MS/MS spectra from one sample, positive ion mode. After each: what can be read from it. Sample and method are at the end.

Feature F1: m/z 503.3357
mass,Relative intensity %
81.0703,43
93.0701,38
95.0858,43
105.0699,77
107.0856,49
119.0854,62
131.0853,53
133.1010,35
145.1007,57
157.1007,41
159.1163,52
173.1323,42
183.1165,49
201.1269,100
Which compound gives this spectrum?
Assigned ions: 201.1269 C14H17O+, 119.0854 C9H11+, 105.0699 C8H9+. Composition C30H47O6+; not identified further. Collision energy 27.5.

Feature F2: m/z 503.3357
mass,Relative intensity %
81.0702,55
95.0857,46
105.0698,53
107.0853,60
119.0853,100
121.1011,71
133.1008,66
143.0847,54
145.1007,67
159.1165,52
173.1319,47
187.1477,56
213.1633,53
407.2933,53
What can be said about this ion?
Peaks explained: 187.1477 C14H19+, 145.1007 C11H13+, 133.1008 C10H13+, 121.1011 C9H13+, 119.0853 C9H11+, 107.0853 C8H11+. Composition C30H47O6+; not identified further. Collision energy 27.5.

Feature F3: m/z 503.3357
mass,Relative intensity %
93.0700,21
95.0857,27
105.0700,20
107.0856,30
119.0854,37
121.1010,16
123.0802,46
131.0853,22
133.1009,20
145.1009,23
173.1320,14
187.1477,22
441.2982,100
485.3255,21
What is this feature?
Fragment formulas: 441.2982 C28H41O4+, 123.0802 C8H11O+, 119.0854 C9H11+. Composition C30H47O6+; not identified further. Collision energy 27.5.

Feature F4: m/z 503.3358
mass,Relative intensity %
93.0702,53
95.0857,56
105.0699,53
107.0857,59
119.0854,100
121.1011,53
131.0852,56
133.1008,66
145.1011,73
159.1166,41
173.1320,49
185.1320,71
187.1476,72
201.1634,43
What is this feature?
Fragments: 145.1011 C11H13+, 119.0854 C9H11+. Ion C30H47O6+, likely [M+H]+ of C30H46O6; structure open. Collision energy 27.5.

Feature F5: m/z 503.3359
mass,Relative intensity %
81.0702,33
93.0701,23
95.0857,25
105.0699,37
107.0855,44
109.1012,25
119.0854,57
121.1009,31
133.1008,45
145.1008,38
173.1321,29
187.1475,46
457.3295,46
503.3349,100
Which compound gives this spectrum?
Assigned ions: 457.3295 C29H45O4+, 187.1475 C14H19+, 133.1008 C10H13+, 119.0854 C9H11+. Ion C30H47O6+, likely [M+H]+ of C30H46O6; structure open. Likely class: Prenol lipids. Collision energy 27.5.

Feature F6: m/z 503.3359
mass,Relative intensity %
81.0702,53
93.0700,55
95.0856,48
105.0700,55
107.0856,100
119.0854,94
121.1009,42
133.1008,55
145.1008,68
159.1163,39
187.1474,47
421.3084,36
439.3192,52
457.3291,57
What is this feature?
Peaks explained: 457.3291 C29H45O4+, 145.1008 C11H13+, 119.0854 C9H11+, 107.0856 C8H11+. Composition C30H47O6+; not identified further. Collision energy 27.5.

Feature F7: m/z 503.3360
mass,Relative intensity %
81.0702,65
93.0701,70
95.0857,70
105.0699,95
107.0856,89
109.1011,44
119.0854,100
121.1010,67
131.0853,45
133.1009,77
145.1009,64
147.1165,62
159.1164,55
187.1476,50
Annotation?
Fragments: 133.1009 C10H13+, 119.0854 C9H11+, 107.0856 C8H11+, 105.0699 C8H9+, 95.0857 C7H11+, 93.0701 C7H9+. Ion C30H47O6+, likely [M+H]+ of C30H46O6; structure open. Collision energy 27.5.

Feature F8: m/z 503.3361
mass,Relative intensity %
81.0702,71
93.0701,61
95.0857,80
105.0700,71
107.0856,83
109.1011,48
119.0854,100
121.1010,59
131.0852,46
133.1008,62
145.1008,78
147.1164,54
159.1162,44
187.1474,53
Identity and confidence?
Main product ions: 145.1008 C11H13+, 119.0854 C9H11+, 107.0856 C8H11+, 95.0857 C7H11+. Composition C30H47O6+; not identified further. Collision energy 27.5.

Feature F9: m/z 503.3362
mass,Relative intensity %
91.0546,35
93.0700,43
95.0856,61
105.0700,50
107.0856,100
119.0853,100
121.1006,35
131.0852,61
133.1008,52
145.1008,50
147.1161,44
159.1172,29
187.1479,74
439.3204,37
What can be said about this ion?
Main product ions: 187.1479 C14H19+, 133.1008 C10H13+, 131.0852 C10H11+, 119.0853 C9H11+, 107.0856 C8H11+, 95.0856 C7H11+. Ion C30H47O6+, likely [M+H]+ of C30H46O6; structure open. Collision energy 27.5.

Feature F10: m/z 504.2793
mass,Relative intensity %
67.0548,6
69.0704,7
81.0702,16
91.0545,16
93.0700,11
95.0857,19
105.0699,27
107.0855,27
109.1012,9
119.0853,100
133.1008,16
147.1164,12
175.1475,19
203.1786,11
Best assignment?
Assigned ions: 175.1475 C13H19+, 119.0853 C9H11+, 107.0855 C8H11+, 105.0699 C8H9+, 95.0857 C7H11+, 81.0702 C6H9+. Ion C24H42NO10+, likely [M+NH4]+ of C24H38O10; structure open. Collision energy 27.5.

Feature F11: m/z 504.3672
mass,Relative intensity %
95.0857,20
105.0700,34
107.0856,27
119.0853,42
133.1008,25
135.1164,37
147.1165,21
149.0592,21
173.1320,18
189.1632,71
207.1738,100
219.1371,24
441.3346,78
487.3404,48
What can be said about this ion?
Peaks explained: 487.3404 C30H47O5+, 441.3346 C29H45O3+, 207.1738 C14H23O+, 189.1632 C14H21+. Composition C30H50NO5+; not identified further. Collision energy 27.5.

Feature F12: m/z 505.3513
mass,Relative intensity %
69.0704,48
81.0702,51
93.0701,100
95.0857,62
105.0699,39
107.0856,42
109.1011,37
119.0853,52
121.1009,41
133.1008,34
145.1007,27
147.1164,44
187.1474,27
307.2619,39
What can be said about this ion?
Composition C30H49O6+; not identified further. Collision energy 27.5.

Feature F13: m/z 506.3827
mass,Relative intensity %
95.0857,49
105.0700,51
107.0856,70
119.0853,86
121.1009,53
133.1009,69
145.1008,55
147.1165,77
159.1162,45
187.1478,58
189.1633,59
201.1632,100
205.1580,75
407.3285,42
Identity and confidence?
Fragment formulas: 205.1580 C14H21O+, 201.1632 C15H21+, 147.1165 C11H15+, 133.1009 C10H13+, 119.0853 C9H11+, 107.0856 C8H11+. Composition C30H52NO5+; not identified further. Likely class: Prenol lipids. Collision energy 27.5.

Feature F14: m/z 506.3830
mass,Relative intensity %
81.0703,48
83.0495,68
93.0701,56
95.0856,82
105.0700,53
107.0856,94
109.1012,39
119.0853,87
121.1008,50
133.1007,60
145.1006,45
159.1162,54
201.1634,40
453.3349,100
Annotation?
Main product ions: 453.3349 C30H45O3+, 133.1007 C10H13+, 119.0853 C9H11+, 107.0856 C8H11+, 95.0856 C7H11+, 83.0495 C5H7O+. Composition C30H52NO5+; not identified further. Collision energy 27.5.

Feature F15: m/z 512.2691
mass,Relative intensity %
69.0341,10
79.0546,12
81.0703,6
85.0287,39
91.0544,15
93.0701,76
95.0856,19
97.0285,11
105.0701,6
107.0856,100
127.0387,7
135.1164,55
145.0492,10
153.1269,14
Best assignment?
Main product ions: 135.1164 C10H15+, 107.0856 C8H11+, 95.0856 C7H11+, 93.0701 C7H9+, 91.0544 C7H7+, 85.0287 C4H5O2+. Ion C22H42NO12+, likely [M+NH4]+ of C22H38O12; structure open. Likely class: Prenol lipids. Collision energy 27.5.

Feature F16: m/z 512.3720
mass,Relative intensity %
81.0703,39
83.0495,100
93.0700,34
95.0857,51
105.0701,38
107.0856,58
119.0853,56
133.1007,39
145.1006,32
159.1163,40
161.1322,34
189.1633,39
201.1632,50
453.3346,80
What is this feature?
Composition C32H50NO4+; not identified further. Likely class: Prenol lipids. Collision energy 27.5.

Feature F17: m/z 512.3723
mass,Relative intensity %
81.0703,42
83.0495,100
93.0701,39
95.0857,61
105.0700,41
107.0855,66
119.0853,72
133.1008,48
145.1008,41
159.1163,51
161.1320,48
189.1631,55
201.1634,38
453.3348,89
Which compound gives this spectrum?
Fragment formulas: 453.3348 C30H45O3+, 83.0495 C5H7O+. Composition C32H50NO4+; not identified further. Likely class: Prenol lipids. Collision energy 27.5.

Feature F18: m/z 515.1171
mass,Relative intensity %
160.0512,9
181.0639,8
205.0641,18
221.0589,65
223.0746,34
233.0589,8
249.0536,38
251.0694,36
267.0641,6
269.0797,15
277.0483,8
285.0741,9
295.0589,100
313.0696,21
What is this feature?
Main product ions: 295.0589 C17H11O5+, 249.0536 C16H9O3+, 221.0589 C15H9O2+. Composition C25H23O12+; not identified further. Collision energy 27.5.

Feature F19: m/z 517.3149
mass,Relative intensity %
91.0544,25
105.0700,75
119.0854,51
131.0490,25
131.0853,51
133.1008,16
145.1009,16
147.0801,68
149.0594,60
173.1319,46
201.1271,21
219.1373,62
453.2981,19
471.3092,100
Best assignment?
Assigned ions: 471.3092 C29H43O5+, 105.0700 C8H9+. Composition C30H45O7+; not identified further. Collision energy 27.5.

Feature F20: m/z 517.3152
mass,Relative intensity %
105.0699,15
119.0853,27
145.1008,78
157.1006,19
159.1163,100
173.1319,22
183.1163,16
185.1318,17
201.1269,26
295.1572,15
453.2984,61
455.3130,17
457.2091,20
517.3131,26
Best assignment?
Peaks explained: 453.2984 C29H41O4+, 159.1163 C12H15+, 145.1008 C11H13+, 119.0853 C9H11+. Ion C30H45O7+, likely [M+H]+ of C30H44O7; structure open. Collision energy 27.5.

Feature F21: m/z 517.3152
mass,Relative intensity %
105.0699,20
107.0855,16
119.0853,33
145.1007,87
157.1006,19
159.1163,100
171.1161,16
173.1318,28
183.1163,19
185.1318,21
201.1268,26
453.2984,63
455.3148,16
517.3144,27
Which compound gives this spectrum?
Fragments: 159.1163 C12H15+, 145.1007 C11H13+. Ion C30H45O7+, likely [M+H]+ of C30H44O7; structure open. Collision energy 27.5.

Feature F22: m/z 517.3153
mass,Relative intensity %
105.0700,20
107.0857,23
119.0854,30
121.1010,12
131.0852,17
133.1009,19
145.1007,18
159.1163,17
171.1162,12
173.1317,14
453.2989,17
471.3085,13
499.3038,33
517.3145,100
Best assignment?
Main product ions: 499.3038 C30H43O6+, 145.1007 C11H13+, 133.1009 C10H13+, 119.0854 C9H11+, 107.0857 C8H11+, 105.0700 C8H9+. Composition C30H45O7+; not identified further. Collision energy 27.5.

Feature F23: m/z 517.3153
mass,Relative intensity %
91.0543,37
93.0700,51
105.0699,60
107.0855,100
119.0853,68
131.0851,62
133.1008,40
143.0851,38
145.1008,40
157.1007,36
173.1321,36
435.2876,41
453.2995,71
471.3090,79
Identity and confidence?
Assigned ions: 471.3090 C29H43O5+, 453.2995 C29H41O4+, 131.0851 C10H11+, 119.0853 C9H11+, 107.0855 C8H11+, 105.0699 C8H9+. Composition C30H45O7+; not identified further. Collision energy 27.5.

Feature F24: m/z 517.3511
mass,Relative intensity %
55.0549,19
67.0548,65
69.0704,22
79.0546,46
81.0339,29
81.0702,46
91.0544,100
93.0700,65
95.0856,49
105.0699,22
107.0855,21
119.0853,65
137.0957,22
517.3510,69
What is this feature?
Peaks explained: 93.0700 C7H9+, 91.0544 C7H7+. Composition C31H49O6+; not identified further. Collision energy 27.5.

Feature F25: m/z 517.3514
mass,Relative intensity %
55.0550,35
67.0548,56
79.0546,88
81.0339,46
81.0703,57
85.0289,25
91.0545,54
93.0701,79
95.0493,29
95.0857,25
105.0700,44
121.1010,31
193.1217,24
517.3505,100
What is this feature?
Composition C31H49O6+; not identified further. Collision energy 27.5.

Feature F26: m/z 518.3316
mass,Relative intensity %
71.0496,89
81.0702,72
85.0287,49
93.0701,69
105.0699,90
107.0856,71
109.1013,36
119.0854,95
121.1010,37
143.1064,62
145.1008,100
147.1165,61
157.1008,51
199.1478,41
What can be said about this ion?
Fragment formulas: 145.1008 C11H13+, 119.0854 C9H11+, 105.0699 C8H9+, 71.0496 C4H7O+. Ion C26H48NO9+, likely [M+NH4]+ of C26H44O9; structure open. Likely class: Prenol lipids. Collision energy 27.5.

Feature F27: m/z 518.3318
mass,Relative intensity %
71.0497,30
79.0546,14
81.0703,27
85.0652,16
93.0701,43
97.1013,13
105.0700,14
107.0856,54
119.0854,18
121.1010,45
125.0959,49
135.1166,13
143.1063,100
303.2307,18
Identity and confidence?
Fragments: 143.1063 C8H15O2+, 107.0856 C8H11+. Ion C26H48NO9+, likely [M+NH4]+ of C26H44O9; structure open. Collision energy 27.5.

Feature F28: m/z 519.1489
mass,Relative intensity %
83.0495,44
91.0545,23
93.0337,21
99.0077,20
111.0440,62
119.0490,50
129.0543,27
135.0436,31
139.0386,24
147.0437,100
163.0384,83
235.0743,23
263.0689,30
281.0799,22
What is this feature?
Peaks explained: 163.0384 C9H7O3+, 147.0437 C9H7O2+, 119.0490 C8H7O+, 111.0440 C6H7O2+. Ion C25H27O12+, likely [M+H]+ of C25H26O12; structure open. Collision energy 27.5.
Possible structures for C25H26O12 [M+H]+ (probability): 0.12 O=C(C=Cc1ccc(O)c(O)c1)OC1CC(O)(C(=O)O)CC(O)C1OC(=O)C=CC1=CC(O)C(O)C=C1; 0.07 O=C(C=Cc1ccc(O)c(O)c1)OC1C(O)CC(O)(C(=O)O)CC1OC(O)C=Cc1ccc(O)c(O)c1; 0.06 O=C(C=Cc1ccc(O)c(O)c1)OC1CC(O)(C(=O)O)CC(O)C1OC(O)C=Cc1ccc(O)c(O)c1; 0.04 Tungtungmadic acid, O=C(C=Cc1ccc(O)c(O)c1)OC1CC(O)(C(=O)O)CC(O)C1OC(=O)CCc1ccc(O)c(O)c1; 0.71 none of these

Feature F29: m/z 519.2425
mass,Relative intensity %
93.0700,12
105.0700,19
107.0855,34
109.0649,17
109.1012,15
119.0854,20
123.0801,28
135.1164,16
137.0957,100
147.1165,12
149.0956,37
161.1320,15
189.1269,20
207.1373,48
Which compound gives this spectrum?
Fragment formulas: 207.1373 C13H19O2+, 137.0957 C9H13O+. Composition C24H39O12+; not identified further. Collision energy 27.5.

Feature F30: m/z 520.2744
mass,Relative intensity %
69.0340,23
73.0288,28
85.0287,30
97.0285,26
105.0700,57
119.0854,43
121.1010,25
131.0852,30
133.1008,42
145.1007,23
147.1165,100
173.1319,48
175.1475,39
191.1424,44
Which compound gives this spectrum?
Main product ions: 191.1424 C13H19O+, 173.1319 C13H17+, 147.1165 C11H15+, 105.0700 C8H9+. Ion C24H42NO11+, likely [M+NH4]+ of C24H38O11; structure open. Collision energy 27.5.
Possible structures for C24H38O11 [M+NH4]+ (probability): 0.11 CC(=O)C=CC1=C(C)C(OC2OC(COC3OCC(O)C(O)C3O)C(O)C(O)C2O)CCC1(C)C; 0.04 CC(=O)C=CC1=C(C)CC(OC2OC(COC3OCC(O)C(O)C3O)C(O)C(O)C2O)CC1(C)C (in silico); 0.03 CC(=O)C=CC1=C(C)C(OC2OC(COC3OC(CO)C(O)C3O)C(O)C(O)C2O)CCC1(C)C; 0.82 none of these

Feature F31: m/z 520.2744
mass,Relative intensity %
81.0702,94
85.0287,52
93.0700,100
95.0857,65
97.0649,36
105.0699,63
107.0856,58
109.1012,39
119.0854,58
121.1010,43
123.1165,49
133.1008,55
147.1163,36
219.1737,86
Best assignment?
Main product ions: 219.1737 C15H23O+, 93.0700 C7H9+, 81.0702 C6H9+. Ion C24H42NO11+, likely [M+NH4]+ of C24H38O11; structure open. Collision energy 27.5.

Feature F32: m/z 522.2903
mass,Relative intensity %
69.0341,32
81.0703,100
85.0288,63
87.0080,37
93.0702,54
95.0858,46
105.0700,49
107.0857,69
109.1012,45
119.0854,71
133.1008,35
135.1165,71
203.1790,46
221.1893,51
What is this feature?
Peaks explained: 135.1165 C10H15+, 119.0854 C9H11+, 107.0857 C8H11+, 93.0702 C7H9+, 85.0288 C4H5O2+, 81.0703 C6H9+. Composition C24H44NO11+; not identified further. Collision energy 27.5.

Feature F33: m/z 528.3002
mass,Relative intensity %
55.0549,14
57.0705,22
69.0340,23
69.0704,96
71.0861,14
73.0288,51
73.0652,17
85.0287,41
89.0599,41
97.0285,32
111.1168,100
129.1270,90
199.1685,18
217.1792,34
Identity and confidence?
Ion C23H46NO12+, likely [M+NH4]+ of C23H42O12; structure open. Collision energy 27.5.

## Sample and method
Study organism: Nerium oleander
Acquired on: Q Exactive
Title: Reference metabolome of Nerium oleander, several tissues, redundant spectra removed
